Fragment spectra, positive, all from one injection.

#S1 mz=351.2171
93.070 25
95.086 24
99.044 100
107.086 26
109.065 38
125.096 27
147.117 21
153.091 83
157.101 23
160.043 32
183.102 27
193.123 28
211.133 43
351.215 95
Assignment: No confident match or formula. Observed at 2.6 min.

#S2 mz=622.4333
84.045 19 C4H6NO+
126.055 82 C6H8NO2+
127.059 4
138.055 27 C7H8NO2+
144.066 6 C6H10NO3+
168.066 12 C8H10NO3+
186.076 12 C8H12NO4+
204.087 100 C8H14NO5+
205.090 7
Assignment: The ion is C35H60NO8+. Likely class: Steroids and steroid derivatives. Estimated probability 0.96. Observed at 3.0 min.

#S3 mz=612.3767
84.045 16 C4H6NO+
98.060 3
126.055 67 C6H8NO2+
127.059 4
138.055 71 C7H8NO2+
139.059 4
144.066 15 C6H10NO3+
168.066 26 C8H10NO3+
186.076 27 C8H12NO4+
204.087 100 C8H14NO5+
205.091 8
Assignment: The ion is C32H54NO10+. Likely class: Steroids and steroid derivatives. Estimated probability 0.99. Observed at 2.8 min.

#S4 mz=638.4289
84.045 19 C4H6NO+
95.086 3
126.055 83 C6H8NO2+
127.059 5
138.055 30 C7H8NO2+
144.066 6 C6H10NO3+
159.117 4 C12H15+
168.066 13 C8H10NO3+
177.128 3
186.076 12 C8H12NO4+
204.087 100 C8H14NO5+
205.091 7
Assignment: The ion is C35H60NO9+. Estimated probability 0.95. Observed at 2.7 min.

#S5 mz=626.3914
81.070 14 C6H9+
141.018 27 C6H5O4+
147.117 14 C11H15+
157.102 18 C12H13+
159.117 18 C12H15+
253.195 38 C19H25+
255.211 20 C19H27+
271.206 100 C19H27O+
272.209 18
311.237 14 C22H31O+
329.248 14 C22H33O2+
347.258 15 C22H35O3+
379.300 18
397.311 32 C27H41O2+
Assignment: Ion C33H56NO10+, likely [M+NH4]+ of C33H52O10; structure open. Likely class: Steroids and steroid derivatives. Estimated probability 0.98. Observed at 3.3 min.

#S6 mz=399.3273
81.070 51 C6H9+
85.065 66 C5H9O+
95.086 48 C7H11+
107.086 31 C8H11+
109.101 72 C8H13+
121.101 44 C9H13+
125.096 75 C8H13O+
145.102 33 C11H13+
147.117 36 C11H15+
159.117 61 C12H15+
253.195 100 C19H25+ (loss of C8H18O2)
254.200 34
255.211 33 C19H27+ (loss of C8H16O2)
381.316 70 C27H41O+ (loss of H2O)
Assignment: The ion is C27H43O2+. Likely class: Steroids and steroid derivatives. Estimated probability 1.00. Observed at 3.0 min.

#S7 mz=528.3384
87.044 6 C4H7O2+
89.060 12 C4H9O2+
99.044 5 C5H7O2+
103.039 42 C4H7O3+
131.070 3
133.086 9 C6H13O3+
135.117 4 C10H15+
147.065 5 C6H11O4+
197.154 100 C12H21O2+
198.157 12
235.118 3
Assignment: Ion C24H50NO11+, likely [M+NH4]+ of C24H46O11; structure open. Estimated probability 0.94. Observed at 3.2 min.

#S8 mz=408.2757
60.081 12 C3H10N+
85.029 100 C4H5O2+
86.032 4
144.102 6 C7H14NO2+
145.050 16 C6H9O4+
408.275 41 C23H38NO5+ (precursor)
Assignment: Level 3: CAR 16:4;O | C23H37NO5 | [M+H]+. Observed at 3.2 min.

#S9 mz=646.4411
69.070 5 C5H9+
81.070 4 C6H9+
87.044 10 C4H7O2+
89.060 74 C4H9O2+
95.086 5 C7H11+
99.044 7 C5H7O2+
107.086 4 C8H11+
131.071 4
133.086 43 C6H13O3+
135.117 6 C10H15+
177.112 12 C8H17O4+
197.154 100 C12H21O2+
198.157 15
227.128 5 C12H19O4+
Assignment: Ion C30H64NO13+, likely [M+NH4]+ of C30H60O13; structure open. Estimated probability 0.96. Observed at 3.3 min.
Candidates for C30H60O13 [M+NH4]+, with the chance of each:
  O=C(CCCCCCCCCO)OCCOCCOCCOCCOCCOCCOCCOCCOCCOCCO (in silico): 0.12
  something else: 0.88

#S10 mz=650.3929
84.045 24 C4H6NO+
126.055 97 C6H8NO2+
127.059 5
138.055 35 C7H8NO2+
144.066 6 C6H10NO3+
168.066 14 C8H10NO3+
186.076 13 C8H12NO4+
204.087 100 C8H14NO5+
205.091 8
Assignment: The ion is C35H56NO10+. Estimated probability 0.94. Observed at 3.0 min.

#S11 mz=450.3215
76.040 32 C2H6NO2+
95.086 20 C7H11+
97.101 28 C7H13+
107.086 21 C8H11+
109.101 19 C8H13+
125.096 37 C8H13O+
189.112 25 C9H17O4+
227.128 49 C12H19O4+
245.139 30 C12H21O5+
321.258 24 C24H33+ (loss of C2H11NO5)
339.269 32 C24H35O+ (loss of C2H9NO4)
414.301 100 C26H40NO3+ (loss of 2 H2O)
415.234 27
415.304 33
Assignment: [M+H]+ of C26H43NO5: glycodeoxycholic acid, CC(CCC(=O)NCC(=O)O)C1CCC2C3CCC4CC(O)CCC4(C)C3CC(O)C12C, or an isomer much like it. Likely class: Steroids and steroid derivatives. Estimated probability 0.97. Observed at 3.4 min.
Candidates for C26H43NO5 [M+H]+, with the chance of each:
  glycodeoxycholic acid, CC(CCC(=O)NCC(=O)O)C1CCC2C3CCC4CC(O)CCC4(C)C3CC(O)C12C: 0.46
  CC(CCC(=O)NCC(=O)O)C1CCC2C3C(O)CC4CCCCC4(C)C3CC(O)C12C (in silico): 0.05
  something else: 0.49

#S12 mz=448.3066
76.040 72 C2H6NO2+
95.086 20 C7H11+
107.086 24 C8H11+
158.082 38 C7H12NO3+
159.117 25 C12H15+
199.148 24 C15H19+
209.133 37 C16H17+
213.164 30 C16H21+
319.242 47 C24H31+ (loss of C2H11NO5)
337.253 91 C24H33O+ (loss of C2H9NO4)
338.256 26
412.285 100 C26H38NO3+ (loss of 2 H2O)
413.290 32
430.296 22 C26H40NO4+ (loss of H2O)
Assignment: [M+H-H2O]+, C26H43NO6, CC(CCC(=O)NCC(=O)O)C1CCC2C3C(O)CC4CC(O)CCC4(C)C3CC(O)C12C, glycocholic acid [level 2] Isomers are not excluded. Class: Steroids and steroid derivatives. Observed at 3.0 min.

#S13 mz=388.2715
69.070 35 C5H9+
81.070 34 C6H9+
83.086 67 C6H11+
85.029 100 C4H5O2+
95.086 41 C7H11+
99.044 50 C5H7O2+
107.086 40 C8H11+
111.081 40 C7H11O+
121.101 34 C9H13+
125.096 47 C8H13O+
133.101 36 C10H13+
213.164 37 C16H21+ (loss of C4H17NO6)
351.232 38
388.268 92 C20H38NO6+ (precursor)
Assignment: Level 3: CAR 13:1;O2 | C20H37NO6 | [M+H]+. The places of the oxygens and of any double bond are not determined. Observed at 2.7 min.

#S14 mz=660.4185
59.050 4
69.070 5 C5H9+
87.044 14 C4H7O2+
89.060 30 C4H9O2+
95.086 4
99.044 6 C5H7O2+
103.039 62 C4H7O3+
131.071 5 C6H11O3+
133.086 20 C6H13O3+
135.117 6 C10H15+
147.065 7 C6H11O4+
177.112 5 C8H17O4+
197.154 100 C12H21O2+
198.157 12
Assignment: Ion C30H62NO14+, likely [M+NH4]+ of C30H58O14; structure open. Estimated probability 0.99. Observed at 3.3 min.

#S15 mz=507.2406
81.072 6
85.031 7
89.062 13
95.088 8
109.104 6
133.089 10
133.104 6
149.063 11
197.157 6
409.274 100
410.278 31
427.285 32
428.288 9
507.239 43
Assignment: No confident match or formula. Observed at 3.3 min.

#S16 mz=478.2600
81.070 29 C6H9+
89.060 22
95.086 24 C7H11+
107.086 24 C8H11+
109.101 22 C8H13+
125.096 23
126.022 100 C2H8NO3S+
133.101 27 C10H13+
157.101 25 C12H13+
159.117 26 C12H15+
217.159 24
335.237 42 C24H31O+ (loss of C2H9NO4S)
353.248 55 C24H33O2+ (loss of C2H7NO3S)
478.262 43 C26H40NO5S+ (precursor)
Assignment: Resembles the [M+H-2H2O]+ spectrum of taurohyocholic acid (CC(CCC(=O)NCCS(=O)(=O)O)C1CCC2C3C(O)C(O)C4CC(O)CCC4(C)C3CCC12C, m/z 480.2778); the precursor differs by -H2. That gives C26H40NO5S+. The formula is firmer than the structure. Observed at 3.2 min.

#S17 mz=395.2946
81.070 30 C6H9+
95.086 30 C7H11+
107.086 24 C8H11+
133.101 22 C10H13+
145.101 28 C11H13+
157.102 37 C12H13+
159.117 32 C12H15+
183.117 24 C14H15+
185.133 23 C14H17+
197.133 22 C15H17+ (loss of C12H22O2)
211.148 30 C16H19+ (loss of C11H20O2)
239.180 34 C18H23+ (loss of C9H16O2)
253.195 40 C19H25+ (loss of C8H14O2)
395.295 100 C27H39O2+ (precursor)
Assignment: The ion is C27H39O2+. Likely class: Steroids and steroid derivatives. Estimated probability 1.00. Observed at 2.8 min.

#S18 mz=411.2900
81.070 100 C6H9+
93.070 69 C7H9+
95.086 68 C7H11+
105.070 50 C8H9+
107.086 82 C8H11+
109.101 49 C8H13+
121.101 59 C9H13+
125.096 58 C8H13O+
133.101 56 C10H13+
145.101 65 C11H13+
147.117 55 C11H15+
159.117 76 C12H15+
199.149 54 C15H19+
253.195 54 C19H25+ (loss of C8H14O3)
Assignment: The ion is C27H39O3+. Estimated probability 0.97. Observed at 2.8 min.
Candidates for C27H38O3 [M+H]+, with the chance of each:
  C=C1C(=CC=C2CCCC3(C)C2CCC3C(C)C=CC(=O)C2CC2)CC(O)CC1O: 0.07
  C=C1CCC(O)CC1=CC=C1CCCC2(C)C1CCC2C(C)C1C=C(C2CC2)OO1: 0.04
  C=C1C(=CC=C2CCCC3(C)C(C(C)CC#CC(C)(C)O)=CCC23)CC(O)CC1O: 0.03
  something else: 0.86

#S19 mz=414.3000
76.040 94 C2H6NO2+
81.070 100 C6H9+
93.070 68 C7H9+
95.086 100 C7H11+
107.086 100 C8H11+
109.101 74 C8H13+
121.101 89 C9H13+
125.096 71 C8H13O+
133.101 75 C10H13+
147.117 79 C11H15+
159.117 84 C12H15+
209.117 93 C12H17O3+
253.195 76 C19H25+ (loss of C7H15NO3)
414.300 94 C26H40NO3+ (precursor)
Assignment: The ion is C26H40NO3+. Likely class: Steroids and steroid derivatives. Estimated probability 1.00. Observed at 2.7 min.

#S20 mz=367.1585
81.070 80 C6H9+
95.086 33 C7H11+
107.086 47 C8H11+
109.101 37 C8H13+
135.117 30 C10H15+
159.117 44 C12H15+
161.133 44 C12H17+
187.112 31 C13H15O+ (loss of C6H12O4S)
193.017 32 C6H9O5S+ (loss of C13H18)
241.195 41 C18H25+ (loss of CH2O5S)
251.180 66
269.190 75 C19H25O+ (loss of H2O4S)
287.201 50 C19H27O2+ (loss of SO3)
367.159 100 C19H27O5S+ (precursor)
Assignment: Best formula C19H26O5S as [M+H]+; not identified further. Observed at 2.8 min.

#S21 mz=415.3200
81.070 51 C6H9+
95.086 67 C7H11+
97.101 43
107.086 51 C8H11+
109.101 45 C8H13+
119.086 34 C9H11+
121.101 39 C9H13+
125.096 35
133.101 45 C10H13+
147.117 38 C11H15+
159.117 44 C12H15+
161.133 56 C12H17+
397.311 100 C27H41O2+ (loss of H2O)
415.322 64 C27H43O3+ (precursor)
Assignment: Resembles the [M+H-H2O]+ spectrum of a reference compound (CCOC(=O)CCC(C)C1CCC2C3CCC4CC(O)CCC4(C)C3CC(O)C12C, m/z 403.3207); the precursor differs by +C. Ion formula C27H43O3+. Treat the relationship as a lead only. Observed at 3.4 min.

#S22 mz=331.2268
69.034 52 C4H5O+
85.065 33 C5H9O+
144.139 24
149.060 71 C9H9O2+ (loss of C12H22O)
185.133 24 C14H17+ (loss of C7H14O3)
209.118 100 C12H17O3+ (loss of C9H14)
210.121 18
211.148 19 C16H19+ (loss of C5H12O3)
229.159 29 C16H21O+ (loss of C5H10O2)
269.190 19 C19H25O+ (loss of C2H6O2)
271.206 22 C19H27O+ (loss of C2H4O2)
295.192 43
313.216 39 C21H29O2+ (loss of H2O)
331.227 30 C21H31O3+ (precursor)
Assignment: The ion is C21H31O3+. Estimated probability 1.00. Observed at 2.8 min.

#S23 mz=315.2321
85.029 31 C4H5O2+
85.065 21 C5H9O+
95.086 17 C7H11+
111.081 26 C7H11O+
147.117 27 C11H15+ (loss of C10H16O2)
149.060 78 C9H9O2+ (loss of C12H22)
159.117 19 C12H15+ (loss of C9H16O2)
161.133 17 C12H17+ (loss of C9H14O2)
173.133 20 C13H17+ (loss of C8H14O2)
255.211 47 C19H27+ (loss of C2H4O2)
279.211 22 C21H27+ (loss of 2 H2O)
297.221 100 C21H29O+ (loss of H2O)
298.224 25
315.232 78 C21H31O2+ (precursor)
Assignment: The ion is C21H31O2+. Likely class: Steroids and steroid derivatives. Estimated probability 1.00. Observed at 2.9 min.

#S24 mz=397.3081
55.055 24 C4H7+
67.055 28 C5H7+
81.070 29 C6H9+
97.101 83 C7H13+
107.086 37 C8H11+
109.101 28 C8H13+
125.096 100 C8H13O+
145.101 25 C11H13+
159.117 34 C12H15+
189.112 74
227.128 60
253.195 39 C19H25+ (loss of C8H16O2)
255.211 62 C19H27+ (loss of C8H14O2)
397.310 48 C27H41O2+ (precursor)
Assignment: The ion is C27H41O2+. Estimated probability 1.00. Observed at 3.1 min.

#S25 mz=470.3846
89.060 21
95.086 23 C7H11+
107.086 22 C8H11+
109.101 27 C8H13+
125.096 28 C8H13O+
135.117 21 C10H15+
145.101 21 C11H13+
163.112 25 C11H15O+
227.128 88 C12H19O4+
245.139 21 C12H21O5+
381.316 100 C27H41O+ (loss of H11NO4)
382.319 30
399.327 54 C27H43O2+ (loss of H9NO3)
417.337 30 C27H45O3+ (loss of 2 H2O + NH3)
Assignment: Ion C27H52NO5+, likely [M+NH4]+ of C27H48O5; structure open. Estimated probability 0.97. Observed at 3.4 min.

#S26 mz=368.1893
67.055 25 C5H7+
79.055 26 C6H7+
91.054 30 C7H7+
93.070 29 C7H9+
95.086 26 C7H11+
116.071 35 C5H10NO2+
117.070 24 C9H9+
122.027 32 C3H8NO2S+
131.086 23 C10H11+
132.012 93 C4H6NO2S+
187.148 27 C14H19+ (loss of C5H11NO4S)
308.168 59 C17H26NO2S+ (loss of C2H4O2)
322.184 46 C18H28NO2S+ (loss of CH2O2)
368.189 100 C19H30NO4S+ (precursor)
Assignment: Ion C19H30NO4S+, likely [M+H]+ of C19H29NO4S; structure open. Estimated probability 0.90. Observed at 3.1 min.

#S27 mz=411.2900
81.070 20 C6H9+
85.029 20 C4H5O2+
85.065 15 C5H9O+
95.086 21 C7H11+
107.086 20 C8H11+
121.101 20 C9H13+
145.101 16 C11H13+
157.102 16 C12H13+
159.117 25 C12H15+
209.117 17 C12H17O3+
253.195 100 C19H25+ (loss of C8H14O3)
254.199 21
393.279 18 C27H37O2+ (loss of H2O)
411.290 25 C27H39O3+ (precursor)
Assignment: The ion is C27H39O3+. Likely class: Steroids and steroid derivatives. Estimated probability 1.00. Observed at 3.2 min.

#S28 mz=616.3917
69.070 4
87.044 11 C4H7O2+
89.060 21 C4H9O2+
99.044 6 C5H7O2+
103.039 57 C4H7O3+
131.070 4 C6H11O3+
133.086 15 C6H13O3+
135.117 6 C10H15+
147.065 6 C6H11O4+
177.113 3
197.154 100 C12H21O2+
198.157 11
Assignment: Ion C28H58NO13+, likely [M+NH4]+ of C28H54O13; structure open. Estimated probability 0.98. Observed at 3.3 min.

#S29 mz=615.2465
227.118 91 C14H15N2O+
241.098 99 C14H13N2O2+
255.113 44 C15H15N2O2+
269.128 67 C16H17N2O2+
283.108 34 C16H15N2O3+
285.123 49 C16H17N2O3+
287.139 100 C16H19N2O3+
297.123 74 C17H17N2O3+
299.139 46 C17H19N2O3+
301.118 50 C16H17N2O4+
315.133 64 C17H19N2O4+
329.113 25 C17H17N2O5+
524.206 26
597.235 31 C33H33N4O7+ (loss of H2O)
Assignment: Ion C33H35N4O8+, likely [M+H]+ of C33H34N4O8; structure open. Estimated probability 0.96. Observed at 2.9 min.

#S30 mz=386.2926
57.070 16 C4H9+
60.081 21 C3H10N+
69.070 14 C5H9+
81.070 20 C6H9+
83.086 13 C6H11+
85.029 61 C4H5O2+
95.086 51 C7H11+
109.101 30 C8H13+
123.117 11 C9H15+
125.096 13 C8H13O+
127.112 11 C8H15O+
165.164 29 C12H21+
179.180 13 C13H23+
386.291 100 C21H40NO5+ (precursor)
Assignment: Level 3: CAR 14:1;O | C21H39NO5 | [M+H]+. The places of the oxygens and of any double bond are not determined. Observed at 3.1 min.

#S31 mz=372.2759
60.081 20 C3H10N+
71.050 19 C4H7O+
81.070 21 C6H9+
83.086 44 C6H11+
85.029 58 C4H5O2+
95.086 30 C7H11+
97.101 24 C7H13+
109.101 27 C8H13+
111.081 18 C7H11O+
125.096 27 C8H13O+
149.060 22 C9H9O2+
165.164 18 C12H21+
229.180 41 C13H25O3+ (loss of C7H13NO2)
372.275 100 C20H38NO5+ (precursor)
Assignment: Lipid: CAR 13:1;O (C20H37NO5, [M+H]+). Observed at 2.8 min.

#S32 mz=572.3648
69.070 3
87.044 9 C4H7O2+
89.060 17 C4H9O2+
99.044 5 C5H7O2+
103.039 53 C4H7O3+
131.070 4
133.086 11 C6H13O3+
135.117 5 C10H15+
147.065 5 C6H11O4+
197.154 100 C12H21O2+
198.157 12
Assignment: Ion C26H54NO12+, likely [M+NH4]+ of C26H50O12; structure open. Estimated probability 0.99. Observed at 3.3 min.

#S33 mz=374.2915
60.081 14 C3H10N+
85.029 100 C4H5O2+
95.086 12 C7H11+
107.086 13 C8H11+
125.096 13 C8H13O+
127.112 10 C8H15O+
155.107 11 C9H15O2+
193.159 12 C13H21O+ (loss of C7H19NO4)
211.169 21 C13H23O2+ (loss of C7H17NO3)
255.159 11
293.211 19 C18H29O3+ (loss of C2H11NO2)
297.205 13 C17H29O4+ (loss of C3H11NO)
311.221 27 C18H31O4+ (loss of C2H9NO)
374.291 65 C20H40NO5+ (precursor)
Assignment: acylcarnitine; CAR 13:0;O; C20H39NO5; [M+H]+. Only the carbons, unsaturation and extra oxygens of the chain are known. Observed at 2.8 min.

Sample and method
Organism: Homo sapiens
Acquired on: Q Exactive
Study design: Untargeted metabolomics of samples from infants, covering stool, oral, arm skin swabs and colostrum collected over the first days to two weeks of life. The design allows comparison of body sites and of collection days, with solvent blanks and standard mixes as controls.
Time: day 4
Method: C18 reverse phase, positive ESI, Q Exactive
Material: feces
Extract: ethanol-water (9:1)
Keywords: SEED, untargeted metabolomics, fecal
